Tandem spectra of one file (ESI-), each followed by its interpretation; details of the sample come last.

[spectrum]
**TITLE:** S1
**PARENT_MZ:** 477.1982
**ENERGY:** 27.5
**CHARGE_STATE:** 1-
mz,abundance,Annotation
59.014,10.3,C2H3O2-
71.014,8.2,C3H3O2-
89.024,5.4,C3H5O3-
101.025,6.9,C4H5O3-
113.025,3.1,
146.037,23.0,C9H6O2-•
148.053,4.9,
151.040,3.0,
161.061,5.8,C10H9O2-
161.098,3.6,C11H13O-
179.108,8.1,C11H15O2-
197.118,87.0,C11H17O3-
198.123,4.4,
218.022,27.7,C11H6O5-•
233.046,61.2,C12H9O5-
241.108,7.2,C12H17O5-
253.093,5.4,C9H17O8-
477.198,100.0,precursor
Ion formula C21H33O12-; adduct and structure open. Estimated probability 0.99.

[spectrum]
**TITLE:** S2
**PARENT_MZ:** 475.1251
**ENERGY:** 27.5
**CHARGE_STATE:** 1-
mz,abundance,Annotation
59.014,6.8,C2H3O2-
71.014,7.3,C3H3O2-
93.035,41.2,C6H5O-
101.025,5.9,C4H5O3-
113.024,3.9,
119.050,3.2,
121.030,3.4,
134.038,63.9,C8H6O2-•
136.017,3.2,
137.025,68.9,C7H5O3-
139.040,3.2,
149.061,23.6,C9H9O2-
178.027,45.9,C9H6O4-•
179.033,3.7,
193.051,100.0,C10H9O4-
194.054,5.2,
281.067,45.4,C13H13O7-
475.125,85.0,precursor
Ion formula C23H23O11-; adduct and structure open. Likely class: Organooxygen compounds. Estimated probability 1.00.

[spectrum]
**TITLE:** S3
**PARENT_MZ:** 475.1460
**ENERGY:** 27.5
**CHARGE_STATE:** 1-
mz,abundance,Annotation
57.035,83.1,C3H5O-
59.014,4.2,C2H3O2-
71.014,3.8,
99.045,22.5,C5H7O2-
101.024,17.4,C4H5O3-
110.001,3.9,
111.009,7.3,C5H3O3-
125.024,18.0,C6H5O3-
139.004,59.1,
153.019,67.1,C7H5O4-
154.027,58.4,C7H6O4-•
161.045,4.1,C6H9O5-
167.035,9.8,C8H7O4-
168.043,33.6,C8H8O4-•
169.051,100.0,C8H9O4-
331.103,31.3,C14H19O9-
373.113,18.8,
475.144,4.8,precursor
Ion formula C20H27O13-; adduct and structure open. Estimated probability 1.00.

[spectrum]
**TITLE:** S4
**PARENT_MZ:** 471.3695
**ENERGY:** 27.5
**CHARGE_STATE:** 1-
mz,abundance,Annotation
59.014,6.0,C2H3O2-
335.332,97.4,C23H43O-
336.336,10.2,
353.343,2.3,
379.322,43.8,C24H43O3- (C3H8O3 lost)
380.327,6.2,
397.332,100.0,C24H45O4- (C3H6O2 lost)
398.336,12.1,
471.369,61.1,precursor
Ion formula C27H51O6-; adduct and structure open. Estimated probability 1.00.

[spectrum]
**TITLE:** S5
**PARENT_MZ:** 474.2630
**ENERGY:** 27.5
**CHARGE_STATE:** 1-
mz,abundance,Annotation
70.095,2.4,
78.959,41.3,O3P-
140.012,6.6,C2H7NO4P-
152.996,4.1,C3H6O5P-
171.007,2.2,
196.038,10.5,C5H11NO5P-
214.049,2.8,
277.218,100.0,C18H29O2-
278.221,9.0,
474.263,36.6,precursor
Level 3: LPE 18:3 | C23H42NO7P | [M-H]-. The chain is known only by its carbons and double bonds.

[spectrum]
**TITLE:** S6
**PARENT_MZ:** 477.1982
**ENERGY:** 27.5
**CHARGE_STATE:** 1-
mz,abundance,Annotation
59.014,100.0,C2H3O2-
61.988,6.8,
71.014,15.3,C3H3O2-
73.030,10.5,C3H5O2-
82.954,5.5,
85.030,6.2,C4H5O2-
89.025,10.3,C3H5O3-
93.035,11.5,C6H5O-
101.024,14.6,C4H5O3-
109.029,10.0,C6H5O2-
113.025,6.3,C5H5O3-
135.045,9.7,C8H7O2-
137.024,9.1,C7H5O3-
173.045,11.1,C7H9O5-
176.040,10.3,
179.035,8.6,C9H7O4-
191.056,21.0,C7H11O6-
433.208,64.0,C20H33O10- (CO2 lost)
Ion C21H33O12-, likely [M-H]- of C21H34O12; structure open. Estimated probability 0.93.

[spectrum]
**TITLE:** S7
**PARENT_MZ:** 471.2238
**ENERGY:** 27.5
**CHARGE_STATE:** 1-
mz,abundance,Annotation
59.014,100.0,C2H3O2-
71.014,2.1,
203.056,2.0,
207.139,5.4,C13H19O2-
Formula only (level 4): C23H36O10, [M-H]-.

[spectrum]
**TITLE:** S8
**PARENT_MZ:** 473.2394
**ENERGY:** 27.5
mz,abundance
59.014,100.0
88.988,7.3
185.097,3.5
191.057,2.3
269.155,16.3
Unassigned.

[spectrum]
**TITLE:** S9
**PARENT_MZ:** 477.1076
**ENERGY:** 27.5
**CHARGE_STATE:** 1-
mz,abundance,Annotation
56.980,15.4,C2HS-
59.014,3.9,
71.014,4.4,C3H3O2-
73.983,2.7,
74.991,100.0,C2H3OS-
85.029,4.8,C4H5O2-
87.009,10.0,C3H3O3-
89.025,2.2,
101.025,3.5,
113.025,11.5,C5H5O3-
118.981,7.4,C3H3O3S-
237.044,39.8,C8H13O6S-
238.047,2.4,
281.034,5.5,C9H13O8S-
299.044,27.7,C9H15O9S-
Best ion formula, uncertain: C19H25O12S-. Estimated probability 0.70.

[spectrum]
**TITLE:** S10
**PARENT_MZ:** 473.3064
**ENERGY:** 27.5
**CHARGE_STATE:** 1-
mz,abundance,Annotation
59.014,2.7,
69.966,2.5,
121.066,14.4,C8H9O-
133.066,2.3,
149.097,100.0,C10H13O-
150.101,3.5,
163.113,4.8,C11H15O-
205.161,2.2,
297.186,9.2,C20H25O2-
311.202,27.9,C21H27O2-
312.206,2.3,
323.202,22.4,C22H27O2-
473.307,95.1,precursor
Ion formula C32H41O3-; adduct and structure open. Likely class: Benzene and substituted derivatives. Estimated probability 0.99.

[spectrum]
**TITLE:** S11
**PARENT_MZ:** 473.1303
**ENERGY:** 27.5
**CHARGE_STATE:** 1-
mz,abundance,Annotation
57.035,16.8,C3H5O-
59.014,2.7,
61.988,2.0,
96.960,6.2,
99.045,9.6,C5H7O2-
101.024,4.4,C4H5O3-
108.022,21.9,C6H4O2-•
123.045,12.0,C7H7O2-
125.025,8.3,C6H5O3-
152.012,41.8,C7H4O4-•
167.035,100.0,C8H7O4-
168.038,4.0,
191.057,3.3,
197.046,2.2,
329.088,7.1,C14H17O9-
371.098,3.3,
Ion C20H25O13-, likely [M-H]- of C20H26O13; structure open. Likely class: Tannins. Estimated probability 0.99.

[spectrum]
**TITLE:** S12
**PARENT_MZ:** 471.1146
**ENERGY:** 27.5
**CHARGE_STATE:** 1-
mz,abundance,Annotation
59.014,5.8,C2H3O2-
71.014,7.5,C3H3O2-
96.960,6.4,
115.004,6.7,C4H3O4-
134.038,35.6,C8H6O2-•
137.025,7.6,C7H5O3-
139.040,3.0,
149.061,14.2,C9H9O2-
178.027,24.6,C9H6O4-•
191.056,3.7,
193.051,100.0,C10H9O4-
194.054,4.8,
204.042,3.6,
219.067,2.5,
249.077,4.6,C13H13O5-
355.103,14.7,
Ion C20H23O13-, likely [M-H]- of C20H24O13; structure open. Estimated probability 0.96.
Ranked candidates for C20H24O13 [M-H]-: COc1cc(C=CC(=O)OC(CC(=O)O)C(=O)O)ccc1OC1OC(CO)C(O)C(O)C1O (in silico) (0.13); none of these (0.87)

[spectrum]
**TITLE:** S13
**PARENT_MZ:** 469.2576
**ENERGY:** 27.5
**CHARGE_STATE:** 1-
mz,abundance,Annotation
78.959,17.6,O3P-
152.996,28.6,C3H6O5P-
227.033,4.2,C6H12O7P-
241.218,100.0,C15H29O2-
242.221,6.3,
469.258,51.6,precursor
lysophosphatidylglycerol; LPG 15:0; C21H43O9P; [M-H]-. Branching and the place of the chain on the backbone are not determined.

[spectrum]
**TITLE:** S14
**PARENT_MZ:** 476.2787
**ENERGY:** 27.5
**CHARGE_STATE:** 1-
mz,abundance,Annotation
78.959,5.5,O3P-
140.012,2.2,
214.049,3.0,
240.205,2.1,
279.233,100.0,C18H31O2-
280.236,8.6,
476.279,7.2,precursor
lysophosphatidylethanolamine; LPE 18:2; C23H44NO7P; [M-H]-.

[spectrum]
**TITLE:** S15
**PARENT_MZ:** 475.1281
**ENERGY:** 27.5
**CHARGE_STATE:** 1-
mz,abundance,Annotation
59.014,2.5,
70.996,5.2,C3H3S-
120.997,19.7,C3H5O3S-
123.009,9.6,
138.032,42.9,C7H6O3-•
153.056,100.0,C8H9O3-
154.060,4.9,
161.025,10.4,C9H5O3-
176.048,17.6,C10H8O3-•
191.071,26.9,C11H11O3-
194.005,2.8,
209.028,6.5,C10H9O3S-
210.036,4.8,
225.059,94.3,C11H13O3S-
226.062,6.0,
313.075,13.1,C14H17O6S-
387.112,18.5,C17H23O8S- (C3H4O3 lost)
475.128,19.1,precursor
Ion C20H27O11S-, likely [M-H]- of C20H28O11S; structure open. Estimated probability 0.84.

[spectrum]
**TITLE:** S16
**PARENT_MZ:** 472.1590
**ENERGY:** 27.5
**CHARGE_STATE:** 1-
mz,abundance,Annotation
69.966,11.0,
92.051,17.7,C6H6N-
96.960,13.7,
102.056,9.9,C4H8NO2-
128.036,47.0,C5H6NO3-
136.041,10.6,C7H6NO2-
146.046,8.9,C5H8NO4-
148.040,15.3,C8H6NO2-
163.063,12.7,C7H7N4O-
177.104,9.1,C10H13N2O-
221.093,11.7,C11H13N2O3-
233.093,22.0,C12H13N2O3-
300.110,51.8,
343.117,9.6,C15H15N6O4-
385.162,17.3,
404.158,60.3,C18H22N5O6- (C2N2O lost)
429.152,18.9,
472.159,100.0,precursor
Ion C20H22N7O7-, likely [M-H]- of C20H23N7O7; structure open. Likely class: Carboxylic acids and derivatives. Estimated probability 0.97.
Ranked candidates for C20H23N7O7 [M-H]-: N=c1nc(O)c2c([nH]1)N=CC(CNc1ccc(C(=O)NC(CCC(=O)O)C(=O)O)cc1)N2CO (0.14); CN1C(=O)c2nc(N)nc(=O)n2CC1CNc1ccc(C(=O)NC(CCC(=O)O)C(=O)O)cc1 (0.07); Nc1nc(O)c2c(n1)NC(CNc1ccc(C(=O)NC(CCC(=O)O)C(=O)O)cc1)CN2C=O (0.04); none of these (0.75)

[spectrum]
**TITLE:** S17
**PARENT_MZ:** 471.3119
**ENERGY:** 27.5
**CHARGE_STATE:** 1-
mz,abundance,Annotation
59.014,4.7,C2H3O2-
69.035,8.8,C4H5O-
107.050,5.5,C7H7O-
109.066,74.8,C7H9O-
110.069,2.5,
315.270,2.8,
353.285,2.5,
355.300,34.0,C25H39O-
356.305,4.5,
357.279,1.6,
381.317,1.7,
383.333,13.7,C27H43O- (C2O4 lost)
384.334,2.6,
409.312,12.2,C28H41O2- (CH2O3 lost)
427.322,57.9,C28H43O3- (CO2 lost)
428.325,7.8,
471.311,100.0,precursor
Ion C29H43O5-, likely [M-H]- of C29H44O5; structure open. Estimated probability 0.94.

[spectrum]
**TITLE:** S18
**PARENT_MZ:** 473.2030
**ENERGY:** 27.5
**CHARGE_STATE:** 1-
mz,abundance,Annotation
59.014,100.0,C2H3O2-
71.014,28.6,C3H3O2-
73.030,28.3,C3H5O2-
83.014,9.0,C4H3O2-
85.030,11.4,C4H5O2-
89.025,7.5,C3H5O3-
93.035,6.5,C6H5O-
96.960,4.2,
101.025,28.2,C4H5O3-
113.024,13.3,C5H5O3-
119.035,4.7,C4H7O4-
135.045,6.8,C8H7O2-
137.025,6.1,C7H5O3-
161.025,6.3,C9H5O3-
161.046,6.2,C6H9O5-
173.046,12.0,C7H9O5-
177.020,7.0,C9H5O4-
191.056,18.4,C7H11O6-
Ion formula C22H33O11-; adduct and structure open. Estimated probability 1.00.

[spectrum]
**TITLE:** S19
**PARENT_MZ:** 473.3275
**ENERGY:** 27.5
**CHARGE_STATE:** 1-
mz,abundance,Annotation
59.014,1.8,
69.035,6.9,C4H5O-
107.050,4.5,C7H7O-
109.066,73.5,C7H9O-
110.069,2.5,
317.285,3.1,
355.301,3.1,C25H39O-
357.316,40.0,C25H41O-
358.320,3.8,
385.348,15.2,C27H45O- (C2O4 lost)
386.351,1.9,
411.327,11.8,C28H43O2- (CH2O3 lost)
412.330,1.8,
429.337,57.3,C28H45O3- (CO2 lost)
430.341,7.8,
473.328,100.0,precursor
Ion C29H45O5-, likely [M-H]- of C29H46O5; structure open. Estimated probability 0.99.

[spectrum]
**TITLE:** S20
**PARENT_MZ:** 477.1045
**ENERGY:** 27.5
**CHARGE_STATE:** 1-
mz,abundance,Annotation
59.014,13.0,C2H3O2-
71.014,14.3,C3H3O2-
85.030,6.8,C4H5O2-
93.035,70.0,C6H5O-
96.960,5.6,
101.024,14.3,C4H5O3-
108.022,55.5,C6H4O2-•
113.024,6.7,C5H5O3-
123.045,40.6,C7H7O2-
136.017,66.6,C7H4O3-•
137.025,95.1,C7H5O3-
151.040,100.0,C8H7O3-
152.012,6.2,
167.035,7.2,C8H7O4-
191.056,4.7,C7H11O6-
281.067,80.9,C13H13O7-
433.115,10.1,C21H21O10- (CO2 lost)
477.103,56.4,precursor
Ion C22H21O12-, likely [M-H]- of C22H22O12; structure open. Estimated probability 0.99.
Ranked candidates for C22H22O12 [M-H]-: COc1cc(C(=O)C(=O)O)ccc1OC1OC(COC(=O)c2ccc(O)cc2)C(O)C(O)C1O (in silico) (0.12); none of these (0.88)

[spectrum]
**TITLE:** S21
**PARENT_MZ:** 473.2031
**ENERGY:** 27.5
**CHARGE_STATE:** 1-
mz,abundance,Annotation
59.014,100.0,C2H3O2-
71.014,9.0,C3H3O2-
73.029,8.4,C3H5O2-
85.029,5.7,C4H5O2-
89.024,5.5,C3H5O3-
93.035,7.1,C6H5O-
101.025,11.0,C4H5O3-
113.024,7.6,C5H5O3-
119.035,5.1,C4H7O4-
137.024,4.9,C7H5O3-
161.025,16.9,C9H5O3-
161.046,5.1,C6H9O5-
167.035,6.8,C8H7O4-
173.045,12.1,C7H9O5-
189.128,6.9,C13H17O-
191.056,14.0,C7H11O6-
203.055,5.3,
311.079,5.4,C14H15O8-
Ion formula C22H33O11-; adduct and structure open. Estimated probability 1.00.

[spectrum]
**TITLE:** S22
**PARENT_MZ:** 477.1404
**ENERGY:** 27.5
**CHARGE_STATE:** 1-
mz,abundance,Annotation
107.014,3.7,
125.025,6.5,C6H5O3-
135.009,3.9,
135.046,4.3,C8H7O2-
136.017,11.6,C7H4O3-•
150.032,5.4,
163.004,7.3,
164.012,10.9,
165.020,4.4,C8H5O4-
178.027,7.3,
193.014,3.8,C9H5O5-
313.072,4.9,C17H13O6-
314.080,5.4,
329.103,5.3,C18H17O6-
342.075,5.4,
357.098,87.0,C19H17O7-
358.102,8.0,
477.140,100.0,precursor
Ion C23H25O11-, likely [M-H]- of C23H26O11; structure open. Estimated probability 1.00.

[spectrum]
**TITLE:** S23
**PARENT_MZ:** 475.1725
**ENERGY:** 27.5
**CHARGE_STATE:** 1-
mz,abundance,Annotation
59.014,27.9,C2H3O2-
71.014,11.6,C3H3O2-
89.024,8.5,C3H5O3-
101.025,6.8,C4H5O3-
134.061,25.4,C8H8NO-
148.041,30.7,C8H6NO2-
160.041,10.2,C9H6NO2-
174.056,6.1,C10H8NO2-
193.052,4.4,C10H9O4-
226.028,4.4,
267.114,8.1,C16H15N2O2-
269.046,21.3,C15H9O5-
295.109,42.7,C17H15N2O3-
297.041,13.2,C16H9O6-
298.048,11.4,C16H10O6-•
311.058,3.9,C17H11O6-
313.072,31.1,C17H13O6-
475.176,100.0,precursor
Ion C23H27N2O9-, likely [M-H]- of C23H28N2O9; structure open. Estimated probability 0.91.

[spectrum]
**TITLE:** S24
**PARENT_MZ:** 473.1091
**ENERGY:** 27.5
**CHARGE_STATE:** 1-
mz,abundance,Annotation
59.014,6.5,C2H3O2-
60.993,17.2,CHO3-
88.988,100.0,C2HO4-
Best ion formula, uncertain: C23H21O11-. Estimated probability 0.62.

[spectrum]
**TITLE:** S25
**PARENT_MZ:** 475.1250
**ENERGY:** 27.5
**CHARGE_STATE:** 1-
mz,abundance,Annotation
59.014,25.8,C2H3O2-
71.014,9.6,C3H3O2-
85.030,4.5,C4H5O2-
93.035,29.0,C6H5O-
101.024,9.3,C4H5O3-
113.024,4.8,C5H5O3-
134.038,100.0,C8H6O2-•
137.025,65.5,C7H5O3-
139.040,4.7,C7H7O3-
149.061,31.4,C9H9O2-
178.027,53.8,C9H6O4-•
179.033,3.7,
191.056,4.3,C7H11O6-
193.051,94.4,C10H9O4-
281.067,78.5,C13H13O7-
282.071,3.9,
431.135,5.9,C22H23O9- (CO2 lost)
475.125,83.7,precursor
Ion formula C23H23O11-; adduct and structure open. Likely class: Organooxygen compounds. Estimated probability 1.00.

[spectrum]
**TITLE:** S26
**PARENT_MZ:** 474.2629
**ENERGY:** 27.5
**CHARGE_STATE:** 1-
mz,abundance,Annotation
78.959,7.1,O3P-
140.012,2.8,
214.049,3.7,
277.217,100.0,C18H29O2-
278.221,8.1,
474.263,7.9,precursor
lysophosphatidylethanolamine; LPE 18:3; C23H42NO7P; [M-H]-.

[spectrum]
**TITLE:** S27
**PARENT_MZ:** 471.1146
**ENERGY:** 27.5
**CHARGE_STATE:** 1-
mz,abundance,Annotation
57.035,2.9,
121.030,9.8,C7H5O2-
137.025,11.3,C7H5O3-
164.012,3.5,
165.019,100.0,C8H5O4-
166.023,3.4,
207.030,4.3,C10H7O5-
327.072,21.3,C14H15O9-
369.083,22.8,C16H17O10-
409.114,10.8,C19H21O10- (CH2O3 lost)
471.115,21.1,precursor
Ion formula C20H23O13-; adduct and structure open. Estimated probability 0.90.

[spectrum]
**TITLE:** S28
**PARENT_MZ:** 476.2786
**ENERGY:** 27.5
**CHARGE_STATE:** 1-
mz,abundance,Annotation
70.053,2.4,
78.959,32.0,O3P-
140.012,5.9,C2H7NO4P-
152.996,3.4,
171.006,2.5,
196.038,10.6,C5H11NO5P-
214.049,2.4,
279.233,100.0,C18H31O2-
280.236,8.0,
476.279,30.8,precursor
LPE 18:2, C23H44NO7P, [M-H]-; lysophosphatidylethanolamine by its class-specific fragments. The chain is known only by its carbons and double bonds.

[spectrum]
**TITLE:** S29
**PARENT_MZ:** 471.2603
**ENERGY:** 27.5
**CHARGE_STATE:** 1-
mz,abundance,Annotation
59.014,20.8,C2H3O2-
71.014,13.4,C3H3O2-
73.030,2.5,C3H5O2-
85.029,3.8,C4H5O2-
87.009,3.0,C3H3O3-
89.025,6.4,C3H5O3-
101.024,7.9,C4H5O3-
113.025,3.6,C5H5O3-
125.098,3.2,C8H13O-
129.002,4.0,
171.103,3.0,C9H15O3-
179.144,2.3,C12H19O-
191.056,2.7,C7H11O6-
199.098,2.6,C10H15O4-
201.113,2.8,C10H17O4-
291.197,11.0,C18H27O3-
309.207,19.6,C18H29O4-
471.260,100.0,precursor
Ion C24H39O9-, likely [M-H]- of C24H40O9; structure open. Likely class: Fatty Acyls. Estimated probability 0.94.

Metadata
Species named by the depositors: Juncus setchuensis
Acquired on: Q Exactive
Title: Reference metabolome of Juncus setchuensis, several tissues, redundant spectra removed
